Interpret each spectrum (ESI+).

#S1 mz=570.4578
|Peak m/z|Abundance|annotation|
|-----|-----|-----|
|87.0441|4|C4H7O2+|
|89.0597|100|C4H9O2+|
|133.0860|61|C6H13O3+|
|177.1125|13|C8H17O4+|
|283.1761|4||
|327.2020|4|C14H31O8+|
|371.2282|40|C16H35O9+|
ID: Ion C29H64NO9+, likely [M+NH4]+ of C29H60O9; structure open. Estimated probability 0.96. RT 624 s.
Possible structures for C29H60O9 [M+NH4]+ (probability): CCCCCCCCCCCC(C)OCCOCCOCCOCCOCCOCCOCCOCCO 0.26; CCCCCCCCCCCCCOCCOCCOCCOCCOCCOCCOCCOCCO 0.14; CCCCCCCCCCC(CC)OCCOCCOCCOCCOCCOCCOCCOCCO (in silico) 0.04; CCCCCCC(CCCCCC)OCCOCCOCCOCCOCCOCCOCCOCCO (in silico) 0.03; other 0.53

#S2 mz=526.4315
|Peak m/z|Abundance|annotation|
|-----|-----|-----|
|87.0440|3||
|89.0596|100||
|133.0859|62||
|177.1122|11||
|221.1384|3||
|239.1491|5|C10H23O6+|
|283.1754|5|C12H27O7+|
|327.2014|52|C14H31O8+|
ID: Ion C27H60NO8+, likely [M+NH4]+ of C27H56O8; structure open. Class: Organooxygen compounds. Estimated probability 0.99. RT 624 s.
Possible structures for C27H56O8 [M+NH4]+ (probability): CCCCCCCCCCCCCOCCOCCOCCOCCOCCOCCOCCO 0.19; CCCCCCCCCCCC(C)OCCOCCOCCOCCOCCOCCOCCO (in silico) 0.10; other 0.71

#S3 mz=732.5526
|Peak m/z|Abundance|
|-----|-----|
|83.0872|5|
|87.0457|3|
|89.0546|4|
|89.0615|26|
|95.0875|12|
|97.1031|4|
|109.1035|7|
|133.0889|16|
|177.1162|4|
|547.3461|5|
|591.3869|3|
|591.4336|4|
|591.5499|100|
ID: Not annotated. RT 626 s.

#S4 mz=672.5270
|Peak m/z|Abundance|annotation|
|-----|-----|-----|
|87.0437|11|C4H7O2+|
|89.0593|100|C4H9O2+|
|133.0855|68|C6H13O3+|
|177.1119|13|C8H17O4+|
|221.1376|4|C10H21O5+|
|415.2559|3||
|459.2796|29|C20H43O11+|
ID: Ion C34H74NO11+, likely [M+NH4]+ of C34H70O11; structure open. Class: Organooxygen compounds. Estimated probability 0.93. RT 627 s.
Possible structures for C34H70O11 [M+NH4]+ (probability): CCCCCCCCCCCCCCOCCOCCOCCOCCOCCOCCOCCOCCOCCOCCO 0.28; CCCCCCCCCCCCC(C)OCCOCCOCCOCCOCCOCCOCCOCCOCCOCCO (in silico) 0.05; other 0.67

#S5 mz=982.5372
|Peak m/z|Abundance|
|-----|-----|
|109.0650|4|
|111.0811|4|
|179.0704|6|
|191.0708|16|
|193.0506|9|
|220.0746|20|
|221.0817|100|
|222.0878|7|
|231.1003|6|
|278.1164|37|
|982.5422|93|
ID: Not annotated. RT 629 s.

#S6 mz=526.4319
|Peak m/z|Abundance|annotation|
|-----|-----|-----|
|87.0441|3||
|89.0597|100||
|133.0860|68||
|177.1123|12||
|221.1388|3||
|239.1492|5|C10H23O6+|
|254.2848|4||
|283.1757|5|C12H27O7+|
|327.2017|56|C14H31O8+|
ID: Ion C27H60NO8+, likely [M+NH4]+ of C27H56O8; structure open. Class: Organooxygen compounds. Estimated probability 0.99. RT 629 s.
Possible structures for C27H56O8 [M+NH4]+ (probability): CCCCCCCCCCCCCOCCOCCOCCOCCOCCOCCOCCO 0.19; CCCCCCCCCCCC(C)OCCOCCOCCOCCOCCOCCOCCO (in silico) 0.10; other 0.71

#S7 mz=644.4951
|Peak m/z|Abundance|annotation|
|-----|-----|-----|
|87.0437|8|C4H7O2+|
|89.0593|100|C4H9O2+|
|133.0856|63|C6H13O3+|
|177.1119|14|C8H17O4+|
|221.1386|4|C10H21O5+|
|459.2800|21|C20H43O11+|
ID: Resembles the [M+NH4]+ spectrum of Polidocanol (CCCCCCCCCCCCOCCOCCOCCOCCOCCOCCOCCOCCOCCO, m/z 600.4681); the precursor differs by +C2H4O. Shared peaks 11, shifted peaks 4. Ion C32H70NO11+, neutral C32H66O11. The scaffold is a hypothesis. RT 629 s.

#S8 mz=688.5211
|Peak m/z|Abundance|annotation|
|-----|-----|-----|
|85.1011|5|C6H13+|
|87.0439|12|C4H7O2+|
|89.0596|100|C4H9O2+|
|117.0910|4|C6H13O2+|
|131.0703|3|C6H11O3+|
|133.0860|62|C6H13O3+|
|177.1125|14|C8H17O4+|
|221.1389|4|C10H21O5+|
|503.3081|18|C22H47O12+|
|688.5220|4|precursor|
ID: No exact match. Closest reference: Polidocanol, CCCCCCCCCCCCOCCOCCOCCOCCOCCOCCOCCOCCOCCO ([M+NH4]+ 600.4681), shifted by +88.0524 (+C4H8O2). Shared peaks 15, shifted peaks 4. So [M+NH4]+ of C34H70O12. The formula is firmer than the structure. RT 630 s.

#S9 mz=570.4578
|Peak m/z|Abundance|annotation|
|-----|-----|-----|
|87.0439|5|C4H7O2+|
|89.0596|100|C4H9O2+|
|133.0858|64|C6H13O3+|
|177.1121|15|C8H17O4+|
|221.1384|3||
|283.1751|4|C12H27O7+|
|327.2013|4|C14H31O8+|
|371.2275|43|C16H35O9+|
ID: Ion C29H64NO9+, likely [M+NH4]+ of C29H60O9; structure open. Estimated probability 0.96. RT 631 s.
Possible structures for C29H60O9 [M+NH4]+ (probability): CCCCCCCCCCCC(C)OCCOCCOCCOCCOCCOCCOCCOCCO 0.26; CCCCCCCCCCCCCOCCOCCOCCOCCOCCOCCOCCOCCO 0.14; CCCCCCCCCCC(CC)OCCOCCOCCOCCOCCOCCOCCOCCO (in silico) 0.04; CCCCCCC(CCCCCC)OCCOCCOCCOCCOCCOCCOCCOCCO (in silico) 0.03; other 0.53

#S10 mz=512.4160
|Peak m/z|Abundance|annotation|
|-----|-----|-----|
|71.0852|7|C5H11+|
|85.1008|5|C6H13+|
|89.0593|100|C4H9O2+|
|133.0855|63|C6H13O3+|
|177.1119|12|C8H17O4+|
|239.1488|4|C10H23O6+|
|283.1753|6|C12H27O7+|
|327.2013|43|C14H31O8+|
|495.3882|3|C26H55O8+ loss of NH3|
ID: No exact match. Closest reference: Polidocanol, CCCCCCCCCCCCOCCOCCOCCOCCOCCOCCOCCOCCOCCO ([M+NH4]+ 600.4681), shifted by -88.0524 (-C4H8O2). 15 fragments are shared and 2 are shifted. Likely C26H54O8, observed as [M+NH4]+. Treat the relationship as a lead only. RT 631 s.

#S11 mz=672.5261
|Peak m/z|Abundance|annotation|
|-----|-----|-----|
|87.0436|8|C4H7O2+|
|89.0593|100|C4H9O2+|
|133.0854|63|C6H13O3+|
|177.1119|13|C8H17O4+|
|221.1382|3||
|459.2795|27|C20H43O11+|
ID: Ion C34H74NO11+, likely [M+NH4]+ of C34H70O11; structure open. Estimated probability 0.93. RT 631 s.
Possible structures for C34H70O11 [M+NH4]+ (probability): CCCCCCCCCCCCCCOCCOCCOCCOCCOCCOCCOCCOCCOCCOCCO 0.28; CCCCCCCCCCCCC(C)OCCOCCOCCOCCOCCOCCOCCOCCOCCOCCO (in silico) 0.05; other 0.67

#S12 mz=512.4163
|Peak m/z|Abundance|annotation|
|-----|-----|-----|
|71.0854|10|C5H11+|
|85.1011|8|C6H13+|
|87.0439|5|C4H7O2+|
|89.0596|100|C4H9O2+|
|133.0858|67|C6H13O3+|
|177.1121|13|C8H17O4+|
|221.1385|3|C10H21O5+|
|239.1490|4|C10H23O6+|
|283.1752|6|C12H27O7+|
|327.2010|37|C14H31O8+|
|495.3874|5|C26H55O8+ loss of NH3|
ID: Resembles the [M+NH4]+ spectrum of Polidocanol (CCCCCCCCCCCCOCCOCCOCCOCCOCCOCCOCCOCCOCCO, m/z 600.4681); the precursor differs by -C4H8O2. (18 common, 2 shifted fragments) That gives C26H54O8 ([M+NH4]+). The formula is firmer than the structure. RT 634 s.

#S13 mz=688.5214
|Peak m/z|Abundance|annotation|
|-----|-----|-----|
|87.0436|10|C4H7O2+|
|89.0592|100|C4H9O2+|
|133.0854|57|C6H13O3+|
|177.1117|13|C8H17O4+|
|221.1384|4|C10H21O5+|
|503.3051|19|C22H47O12+|
|688.5197|3|precursor|
ID: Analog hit: Polidocanol | CCCCCCCCCCCCOCCOCCOCCOCCOCCOCCOCCOCCOCCO | [M+NH4]+ | delta +88.0524 | +C4H8O2. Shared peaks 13, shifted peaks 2. So [M+NH4]+ of C34H70O12. The link is tentative. RT 635 s.

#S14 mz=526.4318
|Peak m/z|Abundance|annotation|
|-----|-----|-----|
|87.0441|3||
|89.0597|100||
|133.0859|66||
|177.1122|12||
|221.1387|3||
|239.1491|5|C10H23O6+|
|283.1754|5|C12H27O7+|
|327.2013|53|C14H31O8+|
ID: Ion C27H60NO8+, likely [M+NH4]+ of C27H56O8; structure open. Estimated probability 0.99. RT 635 s.
Possible structures for C27H56O8 [M+NH4]+ (probability): CCCCCCCCCCCCCOCCOCCOCCOCCOCCOCCOCCO 0.19; CCCCCCCCCCCC(C)OCCOCCOCCOCCOCCOCCOCCO (in silico) 0.10; other 0.71

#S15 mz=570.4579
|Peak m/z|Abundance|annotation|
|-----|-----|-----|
|87.0440|5|C4H7O2+|
|89.0597|100|C4H9O2+|
|115.0866|27||
|116.0901|5||
|133.0860|63|C6H13O3+|
|177.1123|14|C8H17O4+|
|221.1386|3||
|283.1757|4|C12H27O7+|
|327.2012|3||
|351.3004|4||
|352.3028|7||
|370.3147|4||
|371.2278|42|C16H35O9+|
ID: Ion C29H64NO9+, likely [M+NH4]+ of C29H60O9; structure open. Class: Organooxygen compounds. Estimated probability 0.94. RT 636 s.
Possible structures for C29H60O9 [M+NH4]+ (probability): CCCCCCCCCCCC(C)OCCOCCOCCOCCOCCOCCOCCOCCO 0.26; CCCCCCCCCCCCCOCCOCCOCCOCCOCCOCCOCCOCCO 0.14; CCCCCCCCCCC(CC)OCCOCCOCCOCCOCCOCCOCCOCCO (in silico) 0.04; CCCCCCC(CCCCCC)OCCOCCOCCOCCOCCOCCOCCOCCO (in silico) 0.03; other 0.53

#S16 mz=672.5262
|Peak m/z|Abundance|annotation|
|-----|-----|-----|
|87.0436|9|C4H7O2+|
|89.0593|100|C4H9O2+|
|133.0855|63|C6H13O3+|
|177.1118|14|C8H17O4+|
|221.1382|4||
|459.2798|28|C20H43O11+|
ID: Ion C34H74NO11+, likely [M+NH4]+ of C34H70O11; structure open. Class: Organooxygen compounds. Estimated probability 0.93. RT 637 s.
Possible structures for C34H70O11 [M+NH4]+ (probability): CCCCCCCCCCCCCCOCCOCCOCCOCCOCCOCCOCCOCCOCCOCCO 0.28; CCCCCCCCCCCCC(C)OCCOCCOCCOCCOCCOCCOCCOCCOCCOCCO (in silico) 0.05; other 0.67

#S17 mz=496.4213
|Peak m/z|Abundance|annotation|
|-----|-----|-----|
|89.0594|100||
|133.0856|57||
|177.1120|12||
|195.1226|6|C8H19O5+|
|197.1899|4|C13H25O+|
|239.1491|5|C10H23O6+|
|283.1757|67|C12H27O7+|
ID: Ion C26H58NO7+, likely [M+NH4]+ of C26H54O7; structure open. Class: Organooxygen compounds. Estimated probability 0.92. RT 637 s.
Possible structures for C26H54O7 [M+NH4]+ (probability): 3,6,9,12,15,18-Hexaoxadotriacontan-1-ol, CCCCCCCCCCCCCCOCCOCCOCCOCCOCCOCCO 0.30; CCCCCCCCCCCCC(C)OCCOCCOCCOCCOCCOCCO (in silico) 0.07; other 0.63

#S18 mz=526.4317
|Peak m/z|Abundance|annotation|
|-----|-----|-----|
|87.0440|4||
|89.0596|100||
|132.0655|3||
|133.0859|66||
|177.1123|11||
|239.1490|5|C10H23O6+|
|283.1757|5|C12H27O7+|
|327.2015|55|C14H31O8+|
ID: Ion C27H60NO8+, likely [M+NH4]+ of C27H56O8; structure open. Class: Organooxygen compounds. Estimated probability 0.99. RT 639 s.
Possible structures for C27H56O8 [M+NH4]+ (probability): CCCCCCCCCCCCCOCCOCCOCCOCCOCCOCCOCCO 0.19; CCCCCCCCCCCC(C)OCCOCCOCCOCCOCCOCCOCCO (in silico) 0.10; other 0.71

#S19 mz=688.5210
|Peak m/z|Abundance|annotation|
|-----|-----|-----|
|87.0439|12|C4H7O2+|
|89.0596|100|C4H9O2+|
|131.0703|3|C6H11O3+|
|133.0858|65|C6H13O3+|
|177.1122|15|C8H17O4+|
|221.1385|4|C10H21O5+|
|503.3058|23|C22H47O12+|
|688.5208|3|precursor|
ID: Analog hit: Polidocanol | CCCCCCCCCCCCOCCOCCOCCOCCOCCOCCOCCOCCOCCO | [M+NH4]+ | delta +88.0524 | +C4H8O2. 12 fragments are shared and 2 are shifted. That gives C34H70O12 ([M+NH4]+). The scaffold is a hypothesis. RT 640 s.

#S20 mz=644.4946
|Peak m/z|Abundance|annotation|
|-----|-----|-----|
|87.0439|9|C4H7O2+|
|89.0596|100|C4H9O2+|
|133.0858|61|C6H13O3+|
|177.1122|14|C8H17O4+|
|221.1385|4|C10H21O5+|
|459.2800|26|C20H43O11+|
ID: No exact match. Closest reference: Polidocanol, CCCCCCCCCCCCOCCOCCOCCOCCOCCOCCOCCOCCOCCO ([M+NH4]+ 600.4681), shifted by +44.0262 (+C2H4O). (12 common, 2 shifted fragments) That gives C32H66O11 ([M+NH4]+). The formula is firmer than the structure. RT 641 s.

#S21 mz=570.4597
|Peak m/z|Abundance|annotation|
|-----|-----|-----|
|87.0437|7|C4H7O2+|
|89.0593|100|C4H9O2+|
|90.0627|16||
|103.0385|8|C4H7O3+|
|133.0855|58|C6H13O3+|
|134.0889|14||
|177.1119|12|C8H17O4+|
|178.1153|6||
|371.2278|21|C16H35O9+|
|372.2311|26||
ID: Ion C29H64NO9+, likely [M+NH4]+ of C29H60O9; structure open. Class: Organooxygen compounds. Estimated probability 0.95. RT 642 s.
Possible structures for C29H60O9 [M+NH4]+ (probability): CCCCCCCCCCCC(C)OCCOCCOCCOCCOCCOCCOCCOCCO 0.26; CCCCCCCCCCCCCOCCOCCOCCOCCOCCOCCOCCOCCO 0.14; CCCCCCCCCCC(CC)OCCOCCOCCOCCOCCOCCOCCOCCO (in silico) 0.04; CCCCCCC(CCCCCC)OCCOCCOCCOCCOCCOCCOCCOCCO (in silico) 0.03; other 0.53

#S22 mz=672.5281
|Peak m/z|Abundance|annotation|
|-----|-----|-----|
|87.0436|9|C4H7O2+|
|89.0593|100|C4H9O2+|
|131.0697|3||
|133.0854|61|C6H13O3+|
|177.1118|13|C8H17O4+|
|221.1379|3||
|415.2549|4||
|459.2796|28|C20H43O11+|
ID: Ion C34H74NO11+, likely [M+NH4]+ of C34H70O11; structure open. Class: Organooxygen compounds. Estimated probability 0.93. RT 642 s.
Possible structures for C34H70O11 [M+NH4]+ (probability): CCCCCCCCCCCCCCOCCOCCOCCOCCOCCOCCOCCOCCOCCOCCO 0.28; CCCCCCCCCCCCC(C)OCCOCCOCCOCCOCCOCCOCCOCCOCCOCCO (in silico) 0.05; other 0.67

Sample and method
Organism or sample type: Burkholderia
Acquired on: Orbitrap ID-X
Preparation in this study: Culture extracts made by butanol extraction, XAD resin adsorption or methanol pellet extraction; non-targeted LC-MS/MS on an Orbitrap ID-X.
Sample metadata: medium: 2S4G; extract: methanol pellet extraction; method: Orbitrap ID-X LC-MS/MS
Project: Non-targeted LC-MS/MS of culture extract of heterologous lasso peptide production strains
Keywords: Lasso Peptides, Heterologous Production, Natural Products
